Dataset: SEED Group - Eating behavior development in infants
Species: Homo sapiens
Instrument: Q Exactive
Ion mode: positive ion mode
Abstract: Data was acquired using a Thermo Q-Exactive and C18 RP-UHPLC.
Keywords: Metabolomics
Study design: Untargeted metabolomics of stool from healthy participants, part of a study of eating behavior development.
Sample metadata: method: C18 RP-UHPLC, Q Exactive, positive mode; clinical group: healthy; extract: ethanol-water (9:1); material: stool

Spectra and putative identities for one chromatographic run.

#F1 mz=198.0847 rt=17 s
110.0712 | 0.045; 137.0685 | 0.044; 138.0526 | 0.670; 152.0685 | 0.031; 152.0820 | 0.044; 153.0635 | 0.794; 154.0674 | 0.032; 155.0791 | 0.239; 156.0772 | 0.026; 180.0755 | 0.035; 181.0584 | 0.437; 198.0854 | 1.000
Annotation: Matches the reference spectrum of Citrulline. Formula C6H13N3O3, ion [M+Na]+, structure NC(=O)NCCCC(N)C(=O)O. Regioisomers cannot be ruled out by MS2.
Assigned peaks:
198.0854 C6H13N3NaO3+ precursor
181.0584 C6H10N2NaO3+ loss of NH3
155.0791 C5H12N2NaO2+ loss of HNCO
153.0635 C5H10N2NaO2+ loss of CH3NO
138.0526 C5H9NNaO2+ loss of CH4N2O
137.0685 C5H10N2NaO+ loss of CH3NO2

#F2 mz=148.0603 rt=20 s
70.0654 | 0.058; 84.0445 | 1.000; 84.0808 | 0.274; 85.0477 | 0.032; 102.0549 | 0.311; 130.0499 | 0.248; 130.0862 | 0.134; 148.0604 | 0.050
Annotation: Putatively glutamic acid (C5H9NO4, [M+H]+): NC(CCC(=O)O)C(=O)O.
Assigned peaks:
148.0604 C5H10NO4+ precursor
130.0499 C5H8NO3+ loss of H2O
102.0549 C4H8NO2+ loss of CH2O2
84.0445 C4H6NO+ loss of CH2O2 + H2O

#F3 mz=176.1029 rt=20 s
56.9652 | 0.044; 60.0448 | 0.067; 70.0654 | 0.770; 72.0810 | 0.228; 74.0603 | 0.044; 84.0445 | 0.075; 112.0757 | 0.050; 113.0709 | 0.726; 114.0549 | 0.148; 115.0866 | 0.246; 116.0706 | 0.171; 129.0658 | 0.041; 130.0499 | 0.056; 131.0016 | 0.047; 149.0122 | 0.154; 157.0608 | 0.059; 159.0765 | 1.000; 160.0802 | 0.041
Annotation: Formula C6H13N3O3, ion [M+H]+. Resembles Citrulline (NC(=O)NCCCC(N)C(=O)O) but not peak for peak; possibly an isomer.
Assigned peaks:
159.0765 C6H11N2O3+ loss of NH3
116.0706 C5H10NO2+ loss of CH4N2O
115.0866 C5H11N2O+ loss of CH3NO2
114.0549 C5H8NO2+ loss of CH6N2O
113.0709 C5H9N2O+ loss of CH5NO2
70.0654 C4H8N+

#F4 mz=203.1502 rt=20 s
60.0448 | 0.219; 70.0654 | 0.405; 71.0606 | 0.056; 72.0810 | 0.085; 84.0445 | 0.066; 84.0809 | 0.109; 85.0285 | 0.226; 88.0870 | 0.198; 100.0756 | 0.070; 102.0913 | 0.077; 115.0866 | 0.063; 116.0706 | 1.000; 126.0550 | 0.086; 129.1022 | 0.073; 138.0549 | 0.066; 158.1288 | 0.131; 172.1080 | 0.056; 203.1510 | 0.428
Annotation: Likely formula C8H18N4O2 ([M+H]+, ion C8H19N4O2+).
Assigned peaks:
203.1510 C8H19N4O2+ precursor
172.1080 C7H14N3O2+ loss of CH5N
158.1288 C7H16N3O+ loss of CH3NO
129.1022 C6H13N2O+ loss of C2H6N2O
116.0706 C5H10NO2+ loss of C3H9N3
115.0866 C5H11N2O+ loss of C3H8N2O
102.0913 C5H12NO+
100.0756 C5H10NO+
88.0870 C3H10N3+
85.0285 C4H5O2+
84.0809 C5H10N+
84.0445 C4H6NO+
72.0810 C4H10N+
71.0606 C3H7N2+
70.0654 C4H8N+
60.0448 C2H6NO+

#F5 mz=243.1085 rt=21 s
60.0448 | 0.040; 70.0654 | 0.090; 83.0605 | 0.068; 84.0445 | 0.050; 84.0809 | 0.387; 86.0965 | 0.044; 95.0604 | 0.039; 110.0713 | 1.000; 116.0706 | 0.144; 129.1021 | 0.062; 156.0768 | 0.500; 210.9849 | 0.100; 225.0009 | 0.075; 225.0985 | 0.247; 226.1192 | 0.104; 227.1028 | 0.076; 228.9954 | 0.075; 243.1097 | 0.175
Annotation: [M+H]+ of C9H14N4O4. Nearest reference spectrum Ser-His, NC(CO)C(=O)NC(Cc1cnc[nH]1)C(=O)O; the fit is partial, so an isomer is as likely. Alternative with the same formula: Histidylserine (NC(Cc1c[nH]cn1)C(=O)NC(CO)C(=O)O).
Assigned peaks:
243.1097 C9H15N4O4+ precursor
225.0985 C9H13N4O3+ loss of H2O
156.0768 C6H10N3O2+ loss of C3H5NO2
110.0713 C5H8N3+
95.0604 C5H7N2+
83.0605 C4H7N2+
60.0448 C2H6NO+

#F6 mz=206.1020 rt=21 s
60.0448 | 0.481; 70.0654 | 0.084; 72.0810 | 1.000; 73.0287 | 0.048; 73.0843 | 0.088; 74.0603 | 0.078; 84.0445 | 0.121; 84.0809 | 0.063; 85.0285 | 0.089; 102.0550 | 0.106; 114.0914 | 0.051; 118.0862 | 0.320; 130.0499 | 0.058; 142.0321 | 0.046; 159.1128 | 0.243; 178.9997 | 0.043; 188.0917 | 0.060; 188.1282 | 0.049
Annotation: Likely formula C8H15NO5 ([M+H]+, ion C8H16NO5+).
Assigned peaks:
188.0917 C8H14NO4+ loss of H2O
130.0499 C5H8NO3+ loss of C3H8O2
118.0862 C5H12NO2+ loss of C3H4O3
114.0914 C6H12NO+ loss of C2H4O4
102.0550 C4H8NO2+
85.0285 C4H5O2+
84.0809 C5H10N+
84.0445 C4H6NO+
74.0603 C3H8NO+
73.0287 C3H5O2+
72.0810 C4H10N+
70.0654 C4H8N+
60.0448 C2H6NO+

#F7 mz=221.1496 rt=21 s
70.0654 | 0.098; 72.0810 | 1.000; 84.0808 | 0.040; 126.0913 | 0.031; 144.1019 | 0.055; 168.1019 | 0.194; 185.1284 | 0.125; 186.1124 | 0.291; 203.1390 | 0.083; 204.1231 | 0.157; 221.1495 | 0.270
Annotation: Likely formula C9H20N2O4 ([M+H]+, ion C9H21N2O4+).
Assigned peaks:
221.1495 C9H21N2O4+ precursor
204.1231 C9H18NO4+ loss of NH3
203.1390 C9H19N2O3+ loss of H2O
186.1124 C9H16NO3+ loss of H2O + NH3
185.1284 C9H17N2O2+ loss of 2 H2O
168.1019 C9H14NO2+ loss of 2 H2O + NH3
144.1019 C7H14NO2+ loss of C2H7NO2
84.0808 C5H10N+
72.0810 C4H10N+
70.0654 C4H8N+
Candidates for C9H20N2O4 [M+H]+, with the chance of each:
NCCCCNCC(=O)C(O)C(O)CO (in silico) (18%)
2-(4-aminobutylamino)oxane-3,4,5-triol, NCCCCNC1OCC(O)C(O)C1O (7%)
other (75%)

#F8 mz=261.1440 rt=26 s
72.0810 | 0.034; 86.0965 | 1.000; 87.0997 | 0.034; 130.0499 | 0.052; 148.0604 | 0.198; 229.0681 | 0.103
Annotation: Leu-Glu, C11H20N2O5, [M+H]+, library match (level 2). SMILES O=C(O)CCC(NC(=O)C(N)CC(C)C)C(=O)O Regioisomers cannot be ruled out by MS2.
Assigned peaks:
148.0604 C5H10NO4+
130.0499 C5H8NO3+
86.0965 C5H12N+
72.0810 C4H10N+

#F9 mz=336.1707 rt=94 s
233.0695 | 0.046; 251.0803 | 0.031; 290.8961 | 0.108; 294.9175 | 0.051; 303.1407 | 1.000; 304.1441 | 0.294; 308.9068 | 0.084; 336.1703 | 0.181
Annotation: No confident match or formula.

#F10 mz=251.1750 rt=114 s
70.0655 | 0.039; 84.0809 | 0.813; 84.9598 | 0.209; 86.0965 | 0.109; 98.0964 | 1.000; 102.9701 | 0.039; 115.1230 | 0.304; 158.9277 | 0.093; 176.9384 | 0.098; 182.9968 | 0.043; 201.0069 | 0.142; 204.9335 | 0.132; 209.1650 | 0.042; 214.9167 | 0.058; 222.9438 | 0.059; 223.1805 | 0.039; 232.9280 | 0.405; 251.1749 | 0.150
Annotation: Ion formula C14H23N2O2+; adduct and structure open.
Assigned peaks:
251.1749 C14H23N2O2+ precursor
209.1650 C12H21N2O+ loss of C2H2O
115.1230 C6H15N2+
98.0964 C6H12N+
86.0965 C5H12N+
84.0809 C5H10N+

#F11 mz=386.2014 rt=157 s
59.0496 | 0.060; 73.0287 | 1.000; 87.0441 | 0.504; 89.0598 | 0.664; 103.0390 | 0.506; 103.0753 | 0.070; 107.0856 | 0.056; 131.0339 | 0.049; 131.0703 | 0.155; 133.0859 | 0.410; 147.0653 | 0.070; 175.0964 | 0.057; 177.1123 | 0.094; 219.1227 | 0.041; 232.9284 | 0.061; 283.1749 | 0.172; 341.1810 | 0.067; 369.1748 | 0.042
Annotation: Likely formula C15H28O10 ([M+NH4]+, ion C15H32NO10+).
Assigned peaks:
369.1748 C15H29O10+ loss of NH3
341.1810 C14H29O9+ loss of CH3NO
283.1749 C12H27O7+
219.1227 C10H19O5+
177.1123 C8H17O4+
175.0964 C8H15O4+
147.0653 C6H11O4+
131.0703 C6H11O3+
131.0339 C5H7O4+
107.0856 C8H11+
103.0753 C5H11O2+
103.0390 C4H7O3+
89.0598 C4H9O2+
87.0441 C4H7O2+
73.0287 C3H5O2+
59.0496 C3H7O+

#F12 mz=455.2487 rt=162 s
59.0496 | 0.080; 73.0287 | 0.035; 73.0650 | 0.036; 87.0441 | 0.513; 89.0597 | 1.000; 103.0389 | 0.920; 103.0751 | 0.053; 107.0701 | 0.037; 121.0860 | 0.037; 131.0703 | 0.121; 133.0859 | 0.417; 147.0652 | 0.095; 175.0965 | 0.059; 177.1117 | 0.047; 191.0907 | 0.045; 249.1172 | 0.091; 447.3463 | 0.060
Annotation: Ion formula C20H39O11+; adduct and structure open.
Assigned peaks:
191.0907 C8H15O5+
177.1117 C8H17O4+
175.0965 C8H15O4+
147.0652 C6H11O4+
131.0703 C6H11O3+
103.0751 C5H11O2+
103.0389 C4H7O3+
89.0597 C4H9O2+
87.0441 C4H7O2+
59.0496 C3H7O+
Candidates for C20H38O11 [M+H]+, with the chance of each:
O=C1COCCOCCOCCOCCOCCOCCOCCOCCOCCO1 (in silico) (13%)
COC(=O)CCOCCOCCOCCOCCOCCOCCOCCC(=O)OC (9%)
other (78%)

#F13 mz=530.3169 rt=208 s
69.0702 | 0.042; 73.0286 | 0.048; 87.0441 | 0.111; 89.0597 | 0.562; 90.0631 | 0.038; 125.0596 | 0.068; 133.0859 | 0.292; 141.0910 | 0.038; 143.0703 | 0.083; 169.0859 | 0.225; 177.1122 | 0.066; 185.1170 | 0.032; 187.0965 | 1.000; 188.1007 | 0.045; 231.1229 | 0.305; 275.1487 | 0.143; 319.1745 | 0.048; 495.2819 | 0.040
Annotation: Likely formula C23H44O12 ([M+NH4]+, ion C23H48NO12+).
Assigned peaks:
275.1487 C13H23O6+
231.1229 C11H19O5+
187.0965 C9H15O4+
177.1122 C8H17O4+
169.0859 C9H13O3+
143.0703 C7H11O3+
125.0596 C7H9O2+
89.0597 C4H9O2+
87.0441 C4H7O2+
73.0286 C3H5O2+
69.0702 C5H9+
Candidates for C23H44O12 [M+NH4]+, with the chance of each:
O=C(O)CCCCCC(=O)OCCOCCOCCOCCOCCOCCOCCOCCO (in silico) (16%)
other (84%)

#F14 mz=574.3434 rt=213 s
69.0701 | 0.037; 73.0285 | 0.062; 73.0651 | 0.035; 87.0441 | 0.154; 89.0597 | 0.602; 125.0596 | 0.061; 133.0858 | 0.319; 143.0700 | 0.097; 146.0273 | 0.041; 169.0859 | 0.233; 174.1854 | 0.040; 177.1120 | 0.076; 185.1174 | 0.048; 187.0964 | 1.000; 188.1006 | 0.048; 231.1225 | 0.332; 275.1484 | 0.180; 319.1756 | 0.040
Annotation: Likely formula C25H48O13 ([M+NH4]+, ion C25H52NO13+).
Assigned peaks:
275.1484 C13H23O6+
231.1225 C11H19O5+
187.0964 C9H15O4+
185.1174 C10H17O3+
177.1120 C8H17O4+
169.0859 C9H13O3+
143.0700 C7H11O3+
125.0596 C7H9O2+
89.0597 C4H9O2+
87.0441 C4H7O2+
73.0285 C3H5O2+
Candidates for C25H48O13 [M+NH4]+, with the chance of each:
O=C(O)CCCCCC(=O)OCCOCCOCCOCCOCCOCCOCCOCCOCCO (in silico) (19%)
other (81%)

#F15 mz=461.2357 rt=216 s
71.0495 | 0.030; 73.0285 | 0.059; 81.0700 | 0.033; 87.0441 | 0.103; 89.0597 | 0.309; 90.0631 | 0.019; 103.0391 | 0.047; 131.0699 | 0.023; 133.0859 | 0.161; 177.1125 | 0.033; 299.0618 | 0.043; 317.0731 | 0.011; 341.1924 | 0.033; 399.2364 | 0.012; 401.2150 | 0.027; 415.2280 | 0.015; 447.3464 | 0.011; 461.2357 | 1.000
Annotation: Likely formula C20H38O10 ([M+Na]+, ion C20H38NaO10+). Another ion of the same compound would help confirm this.
Assigned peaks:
461.2357 C20H38NaO10+ precursor
401.2150 C18H34NaO8+ loss of C2H4O2
341.1924 C16H30NaO6+
177.1125 C8H17O4+
131.0699 C6H11O3+
103.0391 C4H7O3+
89.0597 C4H9O2+
87.0441 C4H7O2+
81.0700 C6H9+
73.0285 C3H5O2+
71.0495 C4H7O+

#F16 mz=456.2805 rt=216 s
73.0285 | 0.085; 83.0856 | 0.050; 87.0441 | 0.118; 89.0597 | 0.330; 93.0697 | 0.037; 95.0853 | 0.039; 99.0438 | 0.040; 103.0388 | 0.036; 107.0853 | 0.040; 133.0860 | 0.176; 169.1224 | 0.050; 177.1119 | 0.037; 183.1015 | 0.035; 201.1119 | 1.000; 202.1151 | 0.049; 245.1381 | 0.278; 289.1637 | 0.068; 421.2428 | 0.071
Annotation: Likely formula C20H38O10 ([M+NH4]+, ion C20H42NO10+).
Assigned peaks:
421.2428 C20H37O9+ loss of H2O + NH3
245.1381 C12H21O5+
201.1119 C10H17O4+
169.1224 C10H17O2+
99.0438 C5H7O2+
89.0597 C4H9O2+
87.0441 C4H7O2+
83.0856 C6H11+
73.0285 C3H5O2+
Candidates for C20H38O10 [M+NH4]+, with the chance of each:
O=C(O)CCCCCCC(=O)OCCOCCOCCOCCOCCOCCO (in silico) (18%)
other (82%)

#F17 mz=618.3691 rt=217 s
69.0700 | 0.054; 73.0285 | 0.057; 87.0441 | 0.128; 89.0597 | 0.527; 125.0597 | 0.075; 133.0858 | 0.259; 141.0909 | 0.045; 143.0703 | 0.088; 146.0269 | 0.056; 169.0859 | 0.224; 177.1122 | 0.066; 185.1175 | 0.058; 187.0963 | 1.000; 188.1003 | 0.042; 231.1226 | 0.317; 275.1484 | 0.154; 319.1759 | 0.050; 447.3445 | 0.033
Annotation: Likely formula C27H52O14 ([M+NH4]+, ion C27H56NO14+).
Assigned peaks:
319.1759 C15H27O7+
275.1484 C13H23O6+
231.1226 C11H19O5+
187.0963 C9H15O4+
185.1175 C10H17O3+
177.1122 C8H17O4+
169.0859 C9H13O3+
143.0703 C7H11O3+
141.0909 C8H13O2+
125.0597 C7H9O2+
89.0597 C4H9O2+
87.0441 C4H7O2+
73.0285 C3H5O2+
69.0700 C5H9+
Candidates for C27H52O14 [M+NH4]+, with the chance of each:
O=C(O)CCCCCC(=O)OCCOCCOCCOCCOCCOCCOCCOCCOCCOCCO (in silico) (16%)
other (84%)

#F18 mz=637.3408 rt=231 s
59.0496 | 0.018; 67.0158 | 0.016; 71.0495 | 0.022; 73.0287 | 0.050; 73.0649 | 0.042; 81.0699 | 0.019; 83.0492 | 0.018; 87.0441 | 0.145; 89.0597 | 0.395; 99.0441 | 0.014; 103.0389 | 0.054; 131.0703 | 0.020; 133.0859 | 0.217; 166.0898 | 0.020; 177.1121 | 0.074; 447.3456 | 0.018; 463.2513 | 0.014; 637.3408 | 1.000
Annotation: Likely formula C28H54O14 ([M+Na]+, ion C28H54NaO14+). Another ion of the same compound would help confirm this.
Assigned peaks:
637.3408 C28H54NaO14+ precursor
447.3456 C26H48NaO4+
177.1121 C8H17O4+
131.0703 C6H11O3+
103.0389 C4H7O3+
89.0597 C4H9O2+
87.0441 C4H7O2+
83.0492 C5H7O+
81.0699 C6H9+
73.0649 C4H9O+
73.0287 C3H5O2+
71.0495 C4H7O+
67.0158 C2H4NaO+
59.0496 C3H7O+

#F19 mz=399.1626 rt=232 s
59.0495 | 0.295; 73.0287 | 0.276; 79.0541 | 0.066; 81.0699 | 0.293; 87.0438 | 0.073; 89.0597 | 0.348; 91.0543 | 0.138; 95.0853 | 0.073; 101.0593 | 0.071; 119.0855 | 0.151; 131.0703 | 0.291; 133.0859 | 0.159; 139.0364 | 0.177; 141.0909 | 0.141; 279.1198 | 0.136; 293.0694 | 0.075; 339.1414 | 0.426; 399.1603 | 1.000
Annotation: Likely formula C17H28O9 ([M+Na]+, ion C17H28NaO9+).
Assigned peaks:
399.1603 C17H28NaO9+ precursor
339.1414 C15H24NaO7+ loss of C2H4O2
279.1198 C13H20NaO5+
141.0909 C8H13O2+
139.0364 C5H8NaO3+
131.0703 C6H11O3+
119.0855 C9H11+
101.0593 C5H9O2+
95.0853 C7H11+
91.0543 C7H7+
89.0597 C4H9O2+
87.0438 C4H7O2+
81.0699 C6H9+
79.0541 C6H7+
73.0287 C3H5O2+
59.0495 C3H7O+

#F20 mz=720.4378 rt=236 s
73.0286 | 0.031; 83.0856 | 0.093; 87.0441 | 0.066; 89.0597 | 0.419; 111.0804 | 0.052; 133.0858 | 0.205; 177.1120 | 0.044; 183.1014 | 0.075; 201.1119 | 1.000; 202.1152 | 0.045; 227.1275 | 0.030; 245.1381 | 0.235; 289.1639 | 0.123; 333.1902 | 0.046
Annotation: Likely formula C32H62O16 ([M+NH4]+, ion C32H66NO16+).
Assigned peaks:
333.1902 C16H29O7+
289.1639 C14H25O6+
245.1381 C12H21O5+
201.1119 C10H17O4+
183.1014 C10H15O3+
177.1120 C8H17O4+
111.0804 C7H11O+
89.0597 C4H9O2+
87.0441 C4H7O2+
83.0856 C6H11+
Candidates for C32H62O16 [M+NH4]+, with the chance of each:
O=C(CCCCCCC(=O)OCCOCCOCCOCCOCCOCCO)OCCOCCOCCOCCOCCOCCO (in silico) (8%)
O=C(O)CCCCCCC(=O)OCCOCCOCCOCCOCCOCCOCCOCCOCCOCCOCCOCCO (in silico) (8%)
other (84%)

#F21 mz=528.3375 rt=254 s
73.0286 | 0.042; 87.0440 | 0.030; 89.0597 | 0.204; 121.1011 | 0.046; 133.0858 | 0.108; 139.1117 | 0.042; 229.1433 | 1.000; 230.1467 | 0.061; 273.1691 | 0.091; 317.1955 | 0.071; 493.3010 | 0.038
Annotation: Likely formula C24H46O11 ([M+NH4]+, ion C24H50NO11+).
Assigned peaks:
273.1691 C14H25O5+
229.1433 C12H21O4+
139.1117 C9H15O+
121.1011 C9H13+
89.0597 C4H9O2+
73.0286 C3H5O2+

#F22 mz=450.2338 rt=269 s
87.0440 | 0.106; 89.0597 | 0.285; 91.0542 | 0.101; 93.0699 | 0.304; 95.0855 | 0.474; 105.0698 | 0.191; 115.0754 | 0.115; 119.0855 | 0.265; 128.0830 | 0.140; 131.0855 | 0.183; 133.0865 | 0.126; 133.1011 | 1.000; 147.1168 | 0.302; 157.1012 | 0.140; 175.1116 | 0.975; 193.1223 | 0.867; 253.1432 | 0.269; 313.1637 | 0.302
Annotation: Likely formula C20H32O10 ([M+NH4]+, ion C20H36NO10+).
Assigned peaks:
313.1637 C16H25O6+
253.1432 C14H21O4+
193.1223 C12H17O2+
175.1116 C12H15O+
157.1012 C12H13+
147.1168 C11H15+
131.0855 C10H11+
119.0855 C9H11+
115.0754 C6H11O2+
105.0698 C8H9+
95.0855 C7H11+
93.0699 C7H9+
91.0542 C7H7+
89.0597 C4H9O2+
87.0440 C4H7O2+

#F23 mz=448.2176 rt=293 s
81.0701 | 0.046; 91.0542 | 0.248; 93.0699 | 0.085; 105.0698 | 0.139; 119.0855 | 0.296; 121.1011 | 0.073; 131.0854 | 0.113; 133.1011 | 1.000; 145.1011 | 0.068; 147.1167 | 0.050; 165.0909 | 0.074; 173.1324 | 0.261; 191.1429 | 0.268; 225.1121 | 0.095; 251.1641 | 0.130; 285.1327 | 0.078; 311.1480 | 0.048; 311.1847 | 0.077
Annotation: Likely formula C20H30O10 ([M+NH4]+, ion C20H34NO10+).
Assigned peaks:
311.1847 C17H27O5+
311.1480 C16H23O6+
285.1327 C14H21O6+
251.1641 C15H23O3+
225.1121 C12H17O4+
191.1429 C13H19O+
173.1324 C13H17+
165.0909 C10H13O2+
147.1167 C11H15+
145.1011 C11H13+
131.0854 C10H11+
121.1011 C9H13+
119.0855 C9H11+
105.0698 C8H9+
93.0699 C7H9+
91.0542 C7H7+
81.0701 C6H9+
Candidates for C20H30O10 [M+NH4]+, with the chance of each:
CC(=O)OC(C)CC(CC(CC1CC(OC(C)=O)CC(=O)O1)OC(C)=O)OC(C)=O (29%)
CC(=O)OCC1C(COC(C)=O)C(COC(C)=O)C(COC(C)=O)C1COC(C)=O (3%)
other (68%)

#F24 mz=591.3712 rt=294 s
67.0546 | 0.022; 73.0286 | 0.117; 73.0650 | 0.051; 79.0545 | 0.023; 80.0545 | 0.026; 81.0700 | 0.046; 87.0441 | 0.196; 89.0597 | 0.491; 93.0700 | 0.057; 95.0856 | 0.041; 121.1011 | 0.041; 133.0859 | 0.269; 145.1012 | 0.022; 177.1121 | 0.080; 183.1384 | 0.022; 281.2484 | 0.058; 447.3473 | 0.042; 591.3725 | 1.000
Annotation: Likely formula C28H56O11 ([M+Na]+, ion C28H56NaO11+). Another ion of the same compound would help confirm this.
Assigned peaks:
591.3725 C28H56NaO11+ precursor
281.2484 C18H33O2+
183.1384 C11H19O2+
177.1121 C8H17O4+
145.1012 C11H13+
121.1011 C9H13+
95.0856 C7H11+
93.0700 C7H9+
89.0597 C4H9O2+
87.0441 C4H7O2+
81.0700 C6H9+
79.0545 C6H7+
73.0650 C4H9O+
73.0286 C3H5O2+
67.0546 C5H7+

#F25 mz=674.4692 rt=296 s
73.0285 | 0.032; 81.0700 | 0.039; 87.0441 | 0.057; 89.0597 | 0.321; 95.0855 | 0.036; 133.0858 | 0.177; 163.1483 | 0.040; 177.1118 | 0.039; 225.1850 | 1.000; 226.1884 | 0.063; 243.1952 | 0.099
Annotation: Likely formula C32H64O13 ([M+NH4]+, ion C32H68NO13+).
Assigned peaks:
243.1952 C14H27O3+
225.1850 C14H25O2+
163.1483 C12H19+
89.0597 C4H9O2+
87.0441 C4H7O2+
Candidates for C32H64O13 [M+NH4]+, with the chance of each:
O=C(CCCCCCCCCCCO)OCCOCCOCCOCCOCCOCCOCCOCCOCCOCCO (in silico) (12%)
O=C(O)CCCCCCCCCCCOCCOCCOCCOCCOCCOCCOCCOCCOCCOCCO (in silico) (3%)
other (85%)

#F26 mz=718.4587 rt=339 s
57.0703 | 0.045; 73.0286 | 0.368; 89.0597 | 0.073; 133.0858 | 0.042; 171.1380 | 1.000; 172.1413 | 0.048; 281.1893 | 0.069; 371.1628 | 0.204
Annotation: Likely formula C33H64O15 ([M+NH4]+, ion C33H68NO15+).
Assigned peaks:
281.1893 C20H25O+
171.1380 C10H19O2+
89.0597 C4H9O2+
73.0286 C3H5O2+
57.0703 C4H9+

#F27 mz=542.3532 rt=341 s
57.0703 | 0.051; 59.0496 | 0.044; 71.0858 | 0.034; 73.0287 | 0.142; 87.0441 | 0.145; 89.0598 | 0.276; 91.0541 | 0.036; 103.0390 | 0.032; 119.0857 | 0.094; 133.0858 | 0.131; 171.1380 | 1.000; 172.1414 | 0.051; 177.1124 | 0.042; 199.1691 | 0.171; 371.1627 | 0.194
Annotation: Likely formula C25H48O11 ([M+NH4]+, ion C25H52NO11+).
Assigned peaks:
199.1691 C12H23O2+
177.1124 C8H17O4+
171.1380 C10H19O2+
119.0857 C9H11+
89.0598 C4H9O2+
87.0441 C4H7O2+
73.0287 C3H5O2+
59.0496 C3H7O+
57.0703 C4H9+
Candidates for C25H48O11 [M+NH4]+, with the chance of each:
CCCCCCCC(=O)OCCOCCOCCOCCOCCOCCOCCOCCC(=O)O (17%)
CCCCCCCC(=O)OCCOCCOCCOCCOCCOCCOCCOCC(=O)OC (13%)
CCCCC(CC)C(=O)OCCOCCOCCOCCOCCOCCOCCOCCC(=O)O (7%)
other (63%)

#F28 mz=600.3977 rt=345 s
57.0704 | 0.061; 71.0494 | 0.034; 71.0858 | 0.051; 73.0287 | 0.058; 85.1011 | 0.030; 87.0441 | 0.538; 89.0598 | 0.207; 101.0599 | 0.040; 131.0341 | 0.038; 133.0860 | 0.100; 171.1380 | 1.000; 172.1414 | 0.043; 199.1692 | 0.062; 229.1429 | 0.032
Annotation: Likely formula C28H54O12 ([M+NH4]+, ion C28H58NO12+). Likely class: Fatty Acyls.
Assigned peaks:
199.1692 C12H23O2+
171.1380 C10H19O2+
101.0599 C5H9O2+
89.0598 C4H9O2+
87.0441 C4H7O2+
73.0287 C3H5O2+
71.0858 C5H11+
57.0704 C4H9+
Candidates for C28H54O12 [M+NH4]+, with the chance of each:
CCCCCCCC(=O)OCCOCCOCCOCCOCCOCCOCCOCCOCCOC(C)=O (10%)
CCCCCCCC(=O)OCCOCCOCCOCCOCCOCCOCCOCCOCCC(=O)OC (9%)
CCCCC(CC)C(=O)OCCOCCOCCOCCOCCOCCOCCOCCOCCOC(C)=O (5%)
other (76%)

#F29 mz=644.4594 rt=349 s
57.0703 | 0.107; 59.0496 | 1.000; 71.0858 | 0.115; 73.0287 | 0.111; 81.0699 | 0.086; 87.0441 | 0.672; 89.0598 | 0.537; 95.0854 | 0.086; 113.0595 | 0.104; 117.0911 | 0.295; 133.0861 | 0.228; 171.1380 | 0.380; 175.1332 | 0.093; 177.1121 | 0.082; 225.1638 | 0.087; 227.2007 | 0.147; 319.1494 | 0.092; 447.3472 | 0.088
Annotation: Likely formula C31H62O12 ([M+NH4]+, ion C31H66NO12+).
Assigned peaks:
227.2007 C14H27O2+
225.1638 C17H21+
177.1121 C8H17O4+
175.1332 C9H19O3+
171.1380 C10H19O2+
117.0911 C6H13O2+
113.0595 C6H9O2+
95.0854 C7H11+
89.0598 C4H9O2+
87.0441 C4H7O2+
81.0699 C6H9+
73.0287 C3H5O2+
71.0858 C5H11+
59.0496 C3H7O+
57.0703 C4H9+
